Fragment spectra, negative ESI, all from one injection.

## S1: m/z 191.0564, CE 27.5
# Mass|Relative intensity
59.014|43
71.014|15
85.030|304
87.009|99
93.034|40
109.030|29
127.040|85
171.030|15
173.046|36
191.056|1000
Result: Putatively Quinic acid (C7H12O6, [M-H]-): O=C(O)C1(O)CC(O)C(O)C(O)C1 Isomers are not excluded. Class: Organic oxygen compounds / Organooxygen compounds.
Peak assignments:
- 59.014: C2H3O2- acetate or sugar cross-ring ion
- 71.014: C3H3O2-
- 85.030: C4H5O2-
- 87.009: C3H3O3-
- 93.034: C6H5O- (CH6O5 lost)
- 109.030: C6H5O2- (CH6O4 lost)
- 127.040: C6H7O3- (CH2O2 + H2O lost)
- 173.046: C7H9O5- (H2O lost)
- 191.056: C7H11O6- precursor

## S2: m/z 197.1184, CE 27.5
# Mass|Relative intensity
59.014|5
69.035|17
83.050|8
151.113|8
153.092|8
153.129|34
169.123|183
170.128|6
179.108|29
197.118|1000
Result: Composition C11H17O3-; not identified further. Estimated probability 1.00.
Peak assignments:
- 69.035: C4H5O-
- 83.050: C5H7O-
- 151.113: C10H15O- (CH2O2 lost)
- 153.092: C9H13O2- (C2H4O lost)
- 153.129: C10H17O- (CO2 lost)
- 169.123: C10H17O2- (CO lost)
- 179.108: C11H15O2- (H2O lost)
- 197.118: C11H17O3- precursor

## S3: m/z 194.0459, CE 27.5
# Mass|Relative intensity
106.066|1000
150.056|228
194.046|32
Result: C9H8NO4-; most likely C9H9NO4 as [M-H]-. No structure assigned. Estimated probability 0.96.
Peak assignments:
- 106.066: C7H8N- (C2O4 lost)
- 150.056: C8H8NO2- (CO2 lost)
- 194.046: C9H8NO4- precursor

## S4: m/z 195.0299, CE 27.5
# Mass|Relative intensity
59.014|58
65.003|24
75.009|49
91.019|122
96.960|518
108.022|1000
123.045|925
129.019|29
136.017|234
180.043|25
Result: C9H7O5-; most likely C9H8O5 as [M-H]-. No structure assigned. Estimated probability 0.99.
Peak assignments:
- 59.014: C2H3O2-
- 75.009: C2H3O3-
- 108.022: C6H4O2-•
- 123.045: C7H7O2- (C2O3 lost)
- 136.017: C7H4O3-•

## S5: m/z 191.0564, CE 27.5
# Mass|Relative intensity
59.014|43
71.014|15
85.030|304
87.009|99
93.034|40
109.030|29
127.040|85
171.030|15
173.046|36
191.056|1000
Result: Putatively Quinic acid (C7H12O6, [M-H]-): O=C(O)C1(O)CC(O)C(O)C(O)C1. Compound class: Organic oxygen compounds / Organooxygen compounds.
Peak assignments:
- 59.014: C2H3O2- acetate or sugar cross-ring ion
- 71.014: C3H3O2-
- 85.030: C4H5O2-
- 87.009: C3H3O3-
- 93.034: C6H5O- (CH6O5 lost)
- 109.030: C6H5O2- (CH6O4 lost)
- 127.040: C6H7O3- (CH2O2 + H2O lost)
- 173.046: C7H9O5- (H2O lost)
- 191.056: C7H11O6- precursor

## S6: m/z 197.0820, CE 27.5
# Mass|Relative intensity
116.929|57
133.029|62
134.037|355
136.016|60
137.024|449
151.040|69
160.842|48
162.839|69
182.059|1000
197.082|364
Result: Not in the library, but it fragments like IsoFerulic acid (COc1ccc(C=CC(=O)O)cc1O) offset by +4.0313 = +H4. Formula C10H14O4, [M-H]-. Likely change: four more hydrogens. Treat the relationship as a lead only.
Peak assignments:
- 133.029: C8H5O2- (C2H8O2 lost)
- 134.037: C8H6O2-•
- 137.024: C7H5O3- (C3H8O lost)
- 182.059: C9H10O4-•
- 197.082: C10H13O4- precursor

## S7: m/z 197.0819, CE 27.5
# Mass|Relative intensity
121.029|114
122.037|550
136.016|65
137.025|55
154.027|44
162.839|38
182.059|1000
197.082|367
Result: Composition C10H13O4-; not identified further. Likely class: Phenols. Estimated probability 1.00.
Peak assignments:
- 121.029: C7H5O2- (C3H8O2 lost)
- 122.037: C7H6O2-•
- 137.025: C7H5O3- (C3H8O lost)
- 182.059: C9H10O4-•
- 197.082: C10H13O4- precursor

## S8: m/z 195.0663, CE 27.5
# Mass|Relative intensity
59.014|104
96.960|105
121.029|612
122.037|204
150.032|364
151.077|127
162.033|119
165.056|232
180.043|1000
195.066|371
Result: Composition C10H11O4-; not identified further. Likely class: Phenols. Estimated probability 1.00.
Peak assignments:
- 59.014: C2H3O2-
- 121.029: C7H5O2- (C3H6O2 lost)
- 122.037: C7H6O2-•
- 150.032: C8H6O3-•
- 151.077: C9H11O2- (CO2 lost)
- 162.033: C9H6O3-•
- 165.056: C9H9O3- (CH2O lost)
- 180.043: C9H8O4-•
- 195.066: C10H11O4- precursor

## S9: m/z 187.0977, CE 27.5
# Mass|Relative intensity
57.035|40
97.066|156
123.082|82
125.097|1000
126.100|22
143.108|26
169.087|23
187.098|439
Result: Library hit: Azelaic acid; C9H16O4; [M-H]-; O=C(O)CCCCCCCC(=O)O. In shorthand, FA 9:1;O2. Compound class: Lipids and lipid-like molecules > Fatty Acyls.
Peak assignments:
- 57.035: C3H5O-
- 97.066: C6H9O- (C3H6O3 lost)
- 123.082: C8H11O- (CH2O2 + H2O lost)
- 125.097: C8H13O- (CH2O3 lost)
- 143.108: C8H15O2- (CO2 lost)
- 169.087: C9H13O3- (H2O lost)
- 187.098: C9H15O4- precursor

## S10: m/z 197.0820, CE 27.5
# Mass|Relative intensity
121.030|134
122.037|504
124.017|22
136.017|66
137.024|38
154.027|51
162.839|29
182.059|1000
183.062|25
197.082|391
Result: Composition C10H13O4-; not identified further. Likely class: Phenols. Estimated probability 1.00.
Peak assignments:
- 121.030: C7H5O2- (C3H8O2 lost)
- 122.037: C7H6O2-•
- 182.059: C9H10O4-•
- 197.082: C10H13O4- precursor

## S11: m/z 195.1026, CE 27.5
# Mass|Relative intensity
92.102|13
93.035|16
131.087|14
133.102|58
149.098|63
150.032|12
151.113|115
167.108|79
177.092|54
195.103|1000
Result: Composition C11H15O3-; not identified further. Estimated probability 1.00.
Peak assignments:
- 93.035: C6H5O-
- 131.087: C10H11- (CH2O2 + H2O lost)
- 133.102: C10H13- (CH2O3 lost)
- 149.098: C10H13O- (CH2O2 lost)
- 151.113: C10H15O- (CO2 lost)
- 167.108: C10H15O2- (CO lost)
- 177.092: C11H13O2- (H2O lost)
- 195.103: C11H15O3- precursor

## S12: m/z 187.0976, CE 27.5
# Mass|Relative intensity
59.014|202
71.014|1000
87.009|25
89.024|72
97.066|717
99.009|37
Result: Composition C9H15O4-; not identified further. Estimated probability 0.98.
Peak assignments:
- 59.014: C2H3O2-
- 71.014: C3H3O2-
- 89.024: C3H5O3- (C6H10O lost)
- 97.066: C6H9O- (C3H6O3 lost)

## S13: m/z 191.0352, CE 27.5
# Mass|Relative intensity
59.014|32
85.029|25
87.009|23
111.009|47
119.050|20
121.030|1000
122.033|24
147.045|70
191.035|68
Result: C10H7O4-; most likely C10H8O4 as [M-H]-. No structure assigned. Estimated probability 0.96.
Peak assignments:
- 111.009: C5H3O3- (C5H4O lost)
- 121.030: C7H5O2- (C3H2O2 lost)
- 147.045: C9H7O2- (CO2 lost)
- 191.035: C10H7O4- precursor

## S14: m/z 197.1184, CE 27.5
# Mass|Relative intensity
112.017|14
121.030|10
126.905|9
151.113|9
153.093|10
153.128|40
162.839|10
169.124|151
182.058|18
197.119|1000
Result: Composition C11H17O3-; not identified further. Estimated probability 1.00.
Peak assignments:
- 151.113: C10H15O- (CH2O2 lost)
- 153.093: C9H13O2- (C2H4O lost)
- 153.128: C10H17O- (CO2 lost)
- 169.124: C10H17O2- (CO lost)
- 197.119: C11H17O3- precursor

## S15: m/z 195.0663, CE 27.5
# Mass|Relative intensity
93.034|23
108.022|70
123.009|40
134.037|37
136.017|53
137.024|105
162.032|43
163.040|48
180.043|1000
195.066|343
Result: C10H11O4-; most likely C10H12O4 as [M-H]-. No structure assigned. Estimated probability 0.96.
Peak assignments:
- 137.024: C7H5O3- (C3H6O lost)
- 163.040: C9H7O3- (CH4O lost)
- 180.043: C9H8O4-•
- 195.066: C10H11O4- precursor
Chance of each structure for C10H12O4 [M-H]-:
- 0.34 2,4'-dihydroxy-3'-methoxypropiophenone, COc1cc(C(=O)C(C)O)ccc1O
- 0.03 beta-Hydroxypropiovanillone, COc1cc(C(=O)CCO)ccc1O
- 0.63 none of these

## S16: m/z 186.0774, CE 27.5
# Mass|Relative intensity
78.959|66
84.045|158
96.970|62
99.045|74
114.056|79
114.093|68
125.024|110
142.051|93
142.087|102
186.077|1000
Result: Composition C8H12NO4-; not identified further. Estimated probability 0.98.
Peak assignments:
- 84.045: C4H6NO-
- 99.045: C5H7O2- (C3H5NO2 lost)
- 114.056: C5H8NO2- (C3H4O2 lost)
- 114.093: C6H12NO- (C2O3 lost)
- 125.024: C6H5O3- (C2H7NO lost)
- 142.051: C6H8NO3- (C2H4O lost)
- 142.087: C7H12NO2- (CO2 lost)
- 186.077: C8H12NO4- precursor

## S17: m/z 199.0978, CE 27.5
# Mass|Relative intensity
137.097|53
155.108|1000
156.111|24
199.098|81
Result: C10H15O4-; most likely C10H16O4 as [M-H]-. No structure assigned. Estimated probability 1.00.
Peak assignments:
- 137.097: C9H13O- (CH2O3 lost)
- 155.108: C9H15O2- (CO2 lost)
- 199.098: C10H15O4- precursor
Chance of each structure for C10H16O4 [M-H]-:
- 0.11 2,7-dimethyloct-4-enedioic acid, CC(CC=CCC(C)C(=O)O)C(=O)O
- 0.07 2,6R-Dimethyl-2E-octen-1,8-dioic acid, CC(=CCCC(C)CC(=O)O)C(=O)O
- 0.82 none of these

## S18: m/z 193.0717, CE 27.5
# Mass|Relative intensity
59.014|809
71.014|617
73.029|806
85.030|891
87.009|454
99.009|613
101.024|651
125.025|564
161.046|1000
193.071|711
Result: C7H13O6-; most likely C7H14O6 as [M-H]-. No structure assigned. Estimated probability 0.93.
Peak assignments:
- 59.014: C2H3O2-
- 71.014: C3H3O2-
- 73.029: C3H5O2-
- 85.030: C4H5O2-
- 87.009: C3H3O3-
- 99.009: C4H3O3- (C3H10O3 lost)
- 101.024: C4H5O3- (C3H8O3 lost)
- 125.025: C6H5O3- (CH8O3 lost)
- 161.046: C6H9O5- (CH4O lost)
- 193.071: C7H13O6- precursor
Chance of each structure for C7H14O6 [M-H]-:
- 0.14 Quebrachitol, COC1C(O)C(O)C(O)C(O)C1O
- 0.08 Methyl beta-galactoside, COC1OC(CO)C(O)C(O)C1O
- 0.07 2,5,6,7-tetrahydroxyheptanoic acid, O=C(O)C(O)CCC(O)C(O)CO
- 0.05 2,4,5,6-tetrahydroxyheptanoic acid, CC(O)C(O)C(O)CC(O)C(=O)O
- 0.04 Mytilitol, CC1(O)C(O)C(O)C(O)C(O)C1O
- 0.62 none of these

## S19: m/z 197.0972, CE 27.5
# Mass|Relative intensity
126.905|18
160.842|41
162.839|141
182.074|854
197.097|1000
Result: C14H13O-; most likely C14H14O as [M-H]-. No structure assigned. Estimated probability 0.99.
Peak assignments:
- 182.074: C13H10O-•
- 197.097: C14H13O- precursor

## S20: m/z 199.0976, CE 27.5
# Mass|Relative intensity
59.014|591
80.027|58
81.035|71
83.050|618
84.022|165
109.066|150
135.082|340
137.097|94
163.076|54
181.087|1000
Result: C10H15O4-; most likely C10H16O4 as [M-H]-. No structure assigned. Estimated probability 0.98.
Peak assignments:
- 59.014: C2H3O2-
- 81.035: C5H5O-
- 83.050: C5H7O-
- 109.066: C7H9O- (C3H6O3 lost)
- 135.082: C9H11O- (CH2O2 + H2O lost)
- 137.097: C9H13O- (CH2O3 lost)
- 163.076: C10H11O2- (2 H2O lost)
- 181.087: C10H13O3- (H2O lost)

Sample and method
Study organism: Cycas revoluta
Instrument: Q Exactive
Dataset: Reference metabolome of Cycas revoluta, several tissues, redundant spectra removed
